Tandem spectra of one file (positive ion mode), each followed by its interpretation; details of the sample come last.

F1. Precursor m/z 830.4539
58.0658 62 (C3H8N+);
79.0548 79 (C6H7+);
81.0339 54 (C5H5O+);
81.0704 144 (C6H9+);
83.0497 375 (C5H7O+);
85.0288 68 (C4H5O2+);
87.0082 177 (C3H3O3+);
87.0447 48 (C4H7O2+);
88.0763 211 (C4H10NO+);
98.0967 45 (C6H12N+);
105.0186 58 (C3H5O4+);
109.0652 1000 (C7H9O+);
116.0709 47 (C5H10NO2+);
127.0394 83 (C6H7O3+);
127.0755 51 (C7H11O2+);
145.0495 67 (C6H9O4+);
174.1127 58 (C8H16NO3+);
218.9952 82
Result: Ion formula C41H68NO16+; adduct and structure open. It comes off at 376 s.

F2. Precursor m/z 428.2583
122.0964 96 (C8H12N+);
134.0966 1000 (C9H12N+);
148.0755 72 (C9H10NO+);
152.8102 52;
155.0853 55 (C12H11+);
169.1016 117 (C13H13+);
183.0814 93 (C13H11O+);
192.0938 113 (C15H12+•);
197.1327 65 (C15H17+);
199.1119 65 (C14H15O+);
207.1157 67;
210.1049 56;
223.1116 180 (C16H15O+);
225.1282 362 (C16H17O+);
226.1226 67 (C15H16NO+);
235.9996 51
Result: Tentative composition C29H34NO2+. Class: Steroids and steroid derivatives. It comes off at 355 s.

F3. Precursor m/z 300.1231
79.0548 90 (C6H7+ (piece *c1ccccc1));
91.0547 590 (C7H7+ benzyl/tropylium);
95.0496 53 (C6H7O+);
105.0339 1000 (C7H5O+ benzoyl);
119.0494 59 (C8H7O+);
122.0603 235 (C7H8NO+ (piece *NC(=O)c1ccccc1))
Result: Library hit: COC(=O)C(O)C(NC(=O)c1ccccc1)c1ccccc1; C17H17NO4; [M+H]+. It comes off at 375 s.

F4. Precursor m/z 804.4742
57.0706 217 (C4H9+);
58.0658 54 (C3H8N+);
79.0547 58 (C6H7+);
81.0703 73 (C6H9+);
83.0497 306 (C5H7O+);
85.0654 162 (C5H9O+);
87.0446 43 (C4H7O2+);
88.0762 195 (C4H10NO+);
98.0969 61 (C6H12N+);
109.0651 1000 (C7H9O+);
116.0709 46 (C5H10NO2+);
174.1124 49 (C8H16NO3+)
Result: Ion formula C40H70NO15+; adduct and structure open. It comes off at 381 s.

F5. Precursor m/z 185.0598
53.9396 8;
58.9432 5;
95.0495 8;
103.0546 42 (C8H7+);
114.9563 12;
115.0545 18 (C9H7+);
115.9642 8;
116.9723 60;
117.9800 27;
127.0545 31 (C10H7+);
128.0624 56 (C10H8+•);
129.0701 131 (C10H9+);
132.9669 9;
145.0648 32;
155.0490 107 (C11H7O+);
155.0608 15;
185.0599 1000 (C12H9O2+ precursor)
Result: Ion formula C12H9O2+; adduct and structure open. It comes off at 352 s.

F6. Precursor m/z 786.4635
57.0706 195 (C4H9+);
58.0658 41 (C3H8N+);
79.0548 61 (C6H7+);
81.0704 97 (C6H9+);
83.0497 330 (C5H7O+);
85.0653 176 (C5H9O+);
87.0446 44 (C4H7O2+);
88.0762 161 (C4H10NO+);
98.0969 50 (C6H12N+);
109.0651 1000 (C7H9O+);
116.0708 50 (C5H10NO2+);
174.1125 48 (C8H16NO3+)
Result: [M+H]+ of C40H67NO14. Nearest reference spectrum Turimycin H-5, CC1(O)CC(OC2C(C)OC(OC3C(CC=O)CC(C)C(O)C=CC=CCC(C)OC(=O)CC(O)C3OC)C(O)C2N(C)C)OC(C)C1OC(=O)CC(C)C; the fit is partial, so an isomer is as likely. (Organic oxygen compounds > Organooxygen compounds). It comes off at 382 s.

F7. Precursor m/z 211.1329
67.0551 59 (C5H7+);
69.0706 83 (C5H9+);
70.0658 75;
71.0498 187 (C4H7O+);
79.0548 63 (C6H7+);
81.0706 101 (C6H9+);
93.0705 45 (C7H9+);
95.0859 148 (C7H11+);
107.0859 152 (C8H11+);
109.0651 70 (C7H9O+);
109.1020 66 (C8H13+);
111.0445 299 (C6H7O2+);
111.0809 85 (C7H11O+);
113.0602 55 (C6H9O2+);
123.0807 1000 (C8H11O+);
125.0963 448 (C8H13O+);
127.0753 137 (C7H11O2+);
141.0701 54 (C11H9+);
151.1122 178 (C10H15O+);
153.0702 44;
153.0912 747 (C9H13O2+);
155.0858 145;
165.1275 107 (C11H17O+);
168.0936 76;
169.1017 58;
178.0781 95;
183.1165 47;
193.1015 45;
196.0885 72;
211.1348 79 (C12H19O3+ precursor)
Result: Ion formula C12H19O3+; adduct and structure open. It comes off at 368 s.

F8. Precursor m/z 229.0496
115.0546 858 (C9H7+);
117.0702 85;
143.0493 623 (C10H7O+);
173.0599 679 (C11H9O2+);
185.0598 101 (C12H9O2+);
227.0340 103;
229.0496 1000 (C13H9O4+ precursor)
Result: Ion formula C13H9O4+; adduct and structure open. It comes off at 351 s.

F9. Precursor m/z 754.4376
71.0499 157 (C4H7O+);
79.0546 55 (C6H7+);
81.0706 84 (C6H9+);
83.0498 317 (C5H7O+);
88.0762 151 (C4H10NO+);
109.0652 1000 (C7H9O+);
218.7672 47
Result: Ion formula C39H64NO13+; adduct and structure open. It comes off at 353 s.

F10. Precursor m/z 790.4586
58.0658 59 (C3H8N+);
71.0498 165 (C4H7O+);
79.0548 59 (C6H7+);
81.0705 94 (C6H9+);
83.0497 344 (C5H7O+);
87.0446 47 (C4H7O2+);
88.0762 200 (C4H10NO+);
98.0969 59 (C6H12N+);
109.0652 1000 (C7H9O+);
116.0710 54 (C5H10NO2+);
174.1126 60 (C8H16NO3+)
Result: Ion formula C39H68NO15+; adduct and structure open. Class: Fatty Acyls. It comes off at 352 s.

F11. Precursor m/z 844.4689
73.0291 72 (C3H5O2+);
79.0548 76 (C6H7+);
81.0704 92 (C6H9+);
83.0497 340 (C5H7O+);
87.0445 44 (C4H7O2+);
88.0764 184 (C4H10NO+);
98.0965 62 (C6H12N+);
101.0237 731 (C4H5O3+);
109.0651 1000 (C7H9O+);
114.0913 44 (C6H12NO+);
116.0711 41 (C5H10NO2+)
Result: Likely formula C42H69NO16 ([M+H]+, ion C42H70NO16+). Class: Carboxylic acids and derivatives. It comes off at 382 s.

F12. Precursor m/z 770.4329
71.0498 170 (C4H7O+);
79.0548 41 (C6H7+);
81.0704 87 (C6H9+);
83.0497 306 (C5H7O+);
88.0762 118 (C4H10NO+);
98.0969 45 (C6H12N+);
109.0652 1000 (C7H9O+);
116.0707 46 (C5H10NO2+)
Result: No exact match. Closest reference: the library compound, COC1C(O)CC(=O)OC(C)C=CC=CCC(=O)C(C)CC(CC=O)C1OC1OC(C)C(OC2CC(C)(O)C(OC(=O)CC(C)C)C(C)O2)C(N(C)C)C1O ([M+H]+ 784.4478), shifted by -14.0157 (-CH2). Ion C39H64NO14+, neutral C39H63NO14. Reads as one CH2 fewer (demethylated form or lower homolog). The formula is firmer than the structure. It comes off at 378 s.

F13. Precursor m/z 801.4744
57.0706 249 (C4H9+);
71.9406 69;
79.0552 86 (C6H7+);
81.0703 96 (C6H9+);
83.0498 614 (C5H7O+);
85.0653 252 (C5H9O+);
88.0761 168 (C4H10NO+);
98.0971 73 (C6H12N+);
109.0653 1000 (C7H9O+);
126.1016 60;
168.1504 58;
174.1122 59 (C8H16NO3+);
303.3447 110;
352.7827 64;
524.5273 55
Result: [M+NH4]+ of C40H65NO14: Niddamycin B, COC1C(O)CC(=O)OC(C)CC=CC=CC(=O)C(C)CC(CC=O)C1OC1OC(C)C(OC2CC(C)(O)C(OC(=O)CC(C)C)C(C)O2)C(N(C)C)C1O, or an isomer much like it. It comes off at 375 s.
Candidates for C40H65NO14 [M+NH4]+, with the chance of each: Niddamycin B, COC1C(O)CC(=O)OC(C)CC=CC=CC(=O)C(C)CC(CC=O)C1OC1OC(C)C(OC2CC(C)(O)C(OC(=O)CC(C)C)C(C)O2)C(N(C)C)C1O: 28%; not listed: 72%

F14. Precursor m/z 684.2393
83.0497 64 (C5H7O+);
153.1385 115 (C9H17N2+);
181.1334 116 (C10H17N2O+);
205.0759 129 (C14H9N2+);
207.0677 59 (C12H7N4+);
219.0919 100 (C15H11N2+);
220.0994 279 (C15H12N2+•);
221.1073 119 (C15H13N2+);
222.1148 61;
234.0783 51 (C13H8N5+);
247.0869 65 (C16H11N2O+);
248.0947 577 (C16H12N2O+•);
257.9911 221;
269.9913 46 (C14H9BrN+);
275.0179 157;
283.9940 190;
285.0037 94 (C14H10BrN2+);
298.0111 97;
299.0177 1000;
300.0264 108;
311.9891 202 (C13H7BrN5+);
327.0124 321 (C14H10BrN5+•);
342.0224 99
Result: Ion formula C33H43BrN5O6+; adduct and structure open. Class: Ergoline and derivatives. It comes off at 380 s.

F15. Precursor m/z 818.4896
58.0659 75 (C3H8N+);
71.0498 122 (C4H7O+);
79.0547 70 (C6H7+);
81.0704 128 (C6H9+);
83.0496 416 (C5H7O+);
87.0446 68 (C4H7O2+);
88.0762 149 (C4H10NO+);
109.0651 1000 (C7H9O+);
116.0713 63 (C5H10NO2+);
174.1126 82 (C8H16NO3+);
303.3171 75
Result: Ion formula C41H72NO15+; adduct and structure open. It comes off at 380 s.

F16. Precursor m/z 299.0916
153.0700 365 (C12H9+);
181.0647 362 (C13H9O+);
196.0518 75;
209.0598 142 (C14H9O2+);
211.0750 143 (C14H11O2+);
221.0599 49 (C15H9O2+);
222.0672 80;
224.0467 297 (C14H8O3+•);
225.0545 86 (C14H9O3+);
238.0623 116 (C15H10O3+•);
239.0702 1000 (C15H11O3+);
253.0495 42 (C15H9O4+);
255.0659 41 (C15H11O4+);
269.0449 61 (C15H9O5+);
284.0671 84
Result: Ion formula C17H15O5+; adduct and structure open. It comes off at 365 s.

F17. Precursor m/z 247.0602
115.0546 1000 (C9H7+);
117.0700 104 (C9H9+);
124.0868 66;
143.0493 609 (C10H7O+);
145.0652 74 (C10H9O+);
171.0442 55 (C11H7O2+);
173.0600 560 (C11H9O2+);
185.0597 98 (C12H9O2+);
199.0369 249;
201.0550 111 (C12H9O3+);
219.9006 72;
219.9251 65
Result: Likely formula C13H10O5 ([M+H]+, ion C13H11O5+). It comes off at 353 s.
Candidates for C13H10O5 [M+H]+, with the chance of each: O=C1OCC2C(=O)c3cc4c(cc3CC12)OCO4: 41%; O=C1OCC2C3OC(c4cc5c(cc43)OCO5)C12: 14%; O=C1OCCC12Cc1cc3c(cc1C2=O)OCO3: 3%; not listed: 42%

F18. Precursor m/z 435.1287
115.0545 103 (C9H7+);
143.0493 103 (C10H7O+);
173.0600 133 (C11H9O2+);
185.0599 1000 (C12H9O2+);
199.0374 46;
229.0497 255 (C13H9O4+)
Result: Ion formula C21H23O10+; adduct and structure open. It comes off at 352 s.
Candidates for C21H22O10 [M+H]+, with the chance of each: CC1OCC2OC(OC3c4cc5c(cc4C=C4C(=O)OCC43)OCO5)C(O)C(O)C2O1 (in silico): 13%; not listed: 87%

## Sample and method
Mass spectrometer: Q Exactive HF
Preparation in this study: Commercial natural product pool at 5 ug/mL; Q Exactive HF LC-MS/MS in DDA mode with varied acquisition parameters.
Sample: method: DDA, NCE 50; material: commercial natural products pool; dose: 5 ug/mL
Data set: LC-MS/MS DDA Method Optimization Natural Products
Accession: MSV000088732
